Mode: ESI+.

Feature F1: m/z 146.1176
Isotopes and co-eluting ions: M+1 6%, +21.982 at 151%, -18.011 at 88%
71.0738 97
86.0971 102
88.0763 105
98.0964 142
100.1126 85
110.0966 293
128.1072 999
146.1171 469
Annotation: Ion formula C7H16NO2+; adduct and structure open. Elutes at 0.1 min.
Assigned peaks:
- 86.0971 = C5H12N+
- 88.0763 = C4H10NO+
- 98.0964 = C6H12N+
- 100.1126 = C6H14N+
- 110.0966 = C7H12N+
- 128.1072 = C7H14NO+
- 146.1171 = C7H16NO2+ precursor

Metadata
Species: Homo sapiens
Instrument: Thermo Scientific Q Exactive Orbitrap
This injection: time: 12 months after transplantation; clinical group: secondary progressive multiple sclerosis; method: lipidomics positive mode; material: cerebrospinal fluid; treatment: intracerebroventricular transplantation of allogeneic neural stem cells; time group: FU12
Title: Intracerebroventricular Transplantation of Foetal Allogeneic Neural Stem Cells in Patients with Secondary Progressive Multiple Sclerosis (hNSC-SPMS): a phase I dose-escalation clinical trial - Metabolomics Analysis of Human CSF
